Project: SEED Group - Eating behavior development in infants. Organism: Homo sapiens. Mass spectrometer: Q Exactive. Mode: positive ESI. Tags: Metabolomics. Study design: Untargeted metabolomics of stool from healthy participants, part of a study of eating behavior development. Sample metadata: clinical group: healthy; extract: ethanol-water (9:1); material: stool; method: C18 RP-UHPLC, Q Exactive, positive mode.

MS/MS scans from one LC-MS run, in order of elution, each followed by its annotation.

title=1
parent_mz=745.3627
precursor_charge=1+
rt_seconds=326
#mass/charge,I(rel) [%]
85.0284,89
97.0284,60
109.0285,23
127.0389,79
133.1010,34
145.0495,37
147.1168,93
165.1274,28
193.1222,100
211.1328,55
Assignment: Ion formula C36H57O16+; adduct and structure open.
Fragment ions: 85.0284 C4H5O2+; 97.0284 C5H5O2+; 109.0285 C6H5O2+; 127.0389 C6H7O3+; 145.0495 C6H9O4+; 147.1168 C11H15+; 165.1274 C11H17O+; 193.1222 C12H17O2+; 211.1328 C12H19O3+

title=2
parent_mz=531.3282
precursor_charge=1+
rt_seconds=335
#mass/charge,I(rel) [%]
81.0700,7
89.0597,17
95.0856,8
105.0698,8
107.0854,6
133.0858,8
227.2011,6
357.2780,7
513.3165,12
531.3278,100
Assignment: Likely formula C29H48O7 ([M+Na]+, ion C29H48NaO7+).
Fragment ions: 81.0700 C6H9+; 95.0856 C7H11+; 105.0698 C8H9+; 107.0854 C8H11+; 227.2011 C14H27O2+; 357.2780 C24H37O2+; 513.3165 C29H46NaO6+; 531.3278 precursor

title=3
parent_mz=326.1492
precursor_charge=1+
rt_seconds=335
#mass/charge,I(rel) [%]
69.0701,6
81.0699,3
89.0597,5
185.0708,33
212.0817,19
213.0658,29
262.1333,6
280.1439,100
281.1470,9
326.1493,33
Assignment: Likely formula C18H19N3O3 ([M+H]+, ion C18H20N3O3+).
Fragment ions: 69.0701 C5H9+; 185.0708 C11H9N2O+; 212.0817 C12H10N3O+; 213.0658 C12H9N2O2+; 262.1333 C17H16N3+; 280.1439 C17H18N3O+; 326.1493 precursor

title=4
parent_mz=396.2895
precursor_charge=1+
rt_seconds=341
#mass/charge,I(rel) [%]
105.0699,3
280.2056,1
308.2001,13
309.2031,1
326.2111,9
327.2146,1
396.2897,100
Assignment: Ion formula C26H38NO2+; adduct and structure open.
Fragment ions: 105.0699 C8H9+; 280.2056 C20H26N+; 308.2001 C21H26NO+; 326.2111 C21H28NO2+; 396.2897 precursor

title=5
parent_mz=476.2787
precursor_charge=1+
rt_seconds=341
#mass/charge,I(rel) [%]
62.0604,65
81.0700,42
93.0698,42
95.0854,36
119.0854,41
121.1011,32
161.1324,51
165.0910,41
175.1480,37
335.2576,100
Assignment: [M+H]+ of LPE 18:3, C23H42NO7P (rule-based lipid annotation).
Fragment ions: 62.0604 C2H8NO+; 81.0700 C6H9+; 93.0698 C7H9+; 95.0854 C7H11+; 119.0854 C9H11+; 121.1011 C9H13+; 161.1324 C12H17+; 165.0910 C10H13O2+; 175.1480 C13H19+; 335.2576 C21H35O3+

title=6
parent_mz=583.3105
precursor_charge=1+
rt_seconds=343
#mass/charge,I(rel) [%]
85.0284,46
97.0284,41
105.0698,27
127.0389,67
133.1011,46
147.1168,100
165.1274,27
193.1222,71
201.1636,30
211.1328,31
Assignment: Ion formula C30H47O11+; adduct and structure open.
Fragment ions: 85.0284 C4H5O2+; 97.0284 C5H5O2+; 105.0698 C8H9+; 127.0389 C6H7O3+; 147.1168 C11H15+; 165.1274 C11H17O+; 193.1222 C12H17O2+; 201.1636 C15H21+; 211.1328 C12H19O3+

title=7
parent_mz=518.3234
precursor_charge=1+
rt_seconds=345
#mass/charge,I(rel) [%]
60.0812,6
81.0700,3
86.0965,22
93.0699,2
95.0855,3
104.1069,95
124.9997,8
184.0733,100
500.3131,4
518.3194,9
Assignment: lysophosphatidylcholine; LPC 18:3; C26H48NO7P; [M+H]+.
Fragment ions: 60.0812 C3H10N+; 86.0965 C5H12N+; 104.1069 C5H14NO+; 124.9997 C2H6O4P+; 184.0733 C5H15NO4P+; 500.3131 C26H47NO6P+; 518.3194 precursor

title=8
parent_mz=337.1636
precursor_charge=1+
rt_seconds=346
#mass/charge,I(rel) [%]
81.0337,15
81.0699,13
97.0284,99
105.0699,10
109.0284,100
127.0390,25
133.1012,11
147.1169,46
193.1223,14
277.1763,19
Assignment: Tentative composition C18H25O6+.
Fragment ions: 81.0337 C5H5O+; 81.0699 C6H9+; 97.0284 C5H5O2+; 105.0699 C8H9+; 109.0284 C6H5O2+; 127.0390 C6H7O3+; 147.1169 C11H15+; 193.1223 C12H17O2+

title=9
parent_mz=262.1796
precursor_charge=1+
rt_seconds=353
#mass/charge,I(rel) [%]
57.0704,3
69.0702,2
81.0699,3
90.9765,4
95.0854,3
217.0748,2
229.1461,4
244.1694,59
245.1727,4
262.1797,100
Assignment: Likely formula C16H23NO2 ([M+H]+, ion C16H24NO2+).
Fragment ions: 57.0704 C4H9+; 81.0699 C6H9+; 95.0854 C7H11+; 244.1694 C16H22NO+; 262.1797 precursor

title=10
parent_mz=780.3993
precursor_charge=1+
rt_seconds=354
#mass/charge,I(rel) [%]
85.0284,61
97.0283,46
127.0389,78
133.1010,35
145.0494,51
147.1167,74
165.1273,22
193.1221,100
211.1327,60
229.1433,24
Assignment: Likely formula C36H58O17 ([M+NH4]+, ion C36H62NO17+).
Fragment ions: 85.0284 C4H5O2+; 97.0283 C5H5O2+; 127.0389 C6H7O3+; 145.0494 C6H9O4+; 147.1167 C11H15+; 165.1273 C11H17O+; 193.1221 C12H17O2+; 211.1327 C12H19O3+; 229.1433 C12H21O4+

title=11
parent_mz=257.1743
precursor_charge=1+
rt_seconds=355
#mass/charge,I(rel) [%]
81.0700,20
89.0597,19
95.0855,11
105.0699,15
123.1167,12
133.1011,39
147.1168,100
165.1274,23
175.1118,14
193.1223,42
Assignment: Likely formula C14H24O4 ([M+H]+, ion C14H25O4+).
Candidates for C14H24O4 [M+H]+, with the chance of each: dimethyl (E)-dodec-2-enedioate, COC(=O)C=CCCCCCCCCC(=O)OC, p=0.16; dimethyl (E)-5,6-dimethyldec-5-enedioate, COC(=O)CCCC(C)=C(C)CCCC(=O)OC, p=0.05; dimethyl 6-methylideneundecanedioate, C=C(CCCCC(=O)OC)CCCCC(=O)OC, p=0.03; something else, p=0.76
Fragment ions: 81.0700 C6H9+; 95.0855 C7H11+; 105.0699 C8H9+; 123.1167 C9H15+; 147.1168 C11H15+; 165.1274 C11H17O+; 175.1118 C12H15O+; 193.1223 C12H17O2+

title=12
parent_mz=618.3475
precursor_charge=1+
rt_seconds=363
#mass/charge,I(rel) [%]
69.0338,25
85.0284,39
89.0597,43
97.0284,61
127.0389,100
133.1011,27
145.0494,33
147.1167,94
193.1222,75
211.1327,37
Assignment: Likely formula C30H48O12 ([M+NH4]+, ion C30H52NO12+).
Fragment ions: 69.0338 C4H5O+; 85.0284 C4H5O2+; 89.0597 C4H9O2+; 97.0284 C5H5O2+; 127.0389 C6H7O3+; 145.0494 C6H9O4+; 147.1167 C11H15+; 193.1222 C12H17O2+; 211.1327 C12H19O3+

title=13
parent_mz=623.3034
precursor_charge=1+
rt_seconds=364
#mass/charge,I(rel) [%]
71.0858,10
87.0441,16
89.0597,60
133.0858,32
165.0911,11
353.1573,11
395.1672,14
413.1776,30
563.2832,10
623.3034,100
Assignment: Likely formula C30H48O12 ([M+Na]+, ion C30H48NaO12+). This ion alone may not settle the call.
Fragment ions: 71.0858 C5H11+; 87.0441 C4H7O2+; 89.0597 C4H9O2+; 165.0911 C10H13O2+; 353.1573 C16H26NaO7+; 395.1672 C18H28NaO8+; 413.1776 C18H30NaO9+; 563.2832 C28H44NaO10+; 623.3034 precursor

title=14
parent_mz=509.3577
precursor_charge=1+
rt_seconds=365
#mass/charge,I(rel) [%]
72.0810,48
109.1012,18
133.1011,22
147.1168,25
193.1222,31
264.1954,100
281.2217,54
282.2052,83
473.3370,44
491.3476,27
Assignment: Likely formula C28H48N2O6 ([M+H]+, ion C28H49N2O6+).
Fragment ions: 72.0810 C4H10N+; 109.1012 C8H13+; 147.1168 C11H15+; 193.1222 C12H17O2+; 264.1954 C16H26NO2+; 281.2217 C16H29N2O2+; 282.2052 C16H28NO3+; 473.3370 C28H45N2O4+; 491.3476 C28H47N2O5+

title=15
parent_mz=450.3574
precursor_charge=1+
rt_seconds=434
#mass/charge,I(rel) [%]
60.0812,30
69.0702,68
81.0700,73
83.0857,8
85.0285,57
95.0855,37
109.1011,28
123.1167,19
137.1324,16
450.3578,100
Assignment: Lipid: CAR 20:3 (C27H47NO4, [M+H]+).
Fragment ions: 60.0812 C3H10N+; 69.0702 C5H9+; 81.0700 C6H9+; 83.0857 C6H11+; 85.0285 C4H5O2+; 95.0855 C7H11+; 109.1011 C8H13+; 123.1167 C9H15+; 137.1324 C10H17+; 450.3578 precursor

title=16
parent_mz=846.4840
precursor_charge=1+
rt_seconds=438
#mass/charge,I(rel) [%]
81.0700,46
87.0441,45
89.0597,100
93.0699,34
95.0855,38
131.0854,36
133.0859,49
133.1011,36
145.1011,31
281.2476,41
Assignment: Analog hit: Bayogenin-3-O-beta-D-Glucuronopyranoside-28-O-beta-D-glucopyranosyl ester | CC1(C)CCC2(C(=O)OC3OC(CO)C(O)C(O)C3O)CCC3(C)C(=CCC4C5(C)CC(O)C(OC6OC(C(=O)O)C(O)C(O)C6O)C(C)(CO)C5CCC43C)C2C1 | [M+NH4]+ | delta +2.0157 | +H2. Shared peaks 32, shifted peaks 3. So [M+NH4]+ of C42H68O16. Treat the relationship as a lead only.
Fragment ions: 81.0700 C6H9+; 87.0441 C4H7O2+; 93.0699 C7H9+; 95.0855 C7H11+; 131.0854 C10H11+; 145.1011 C11H13+

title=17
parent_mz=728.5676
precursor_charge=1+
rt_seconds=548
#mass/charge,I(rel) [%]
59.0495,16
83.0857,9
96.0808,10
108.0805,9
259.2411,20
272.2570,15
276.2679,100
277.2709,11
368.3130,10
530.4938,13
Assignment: Lipid HexCer 35:2;O3 (C41H77NO9, [M+H]+); chains and positions are not fixed.
Fragment ions: 59.0495 C3H7O+; 83.0857 C6H11+; 96.0808 C6H10N+; 108.0805 C7H10N+; 259.2411 C19H31+; 276.2679 C19H34N+; 530.4938 C35H64NO2+
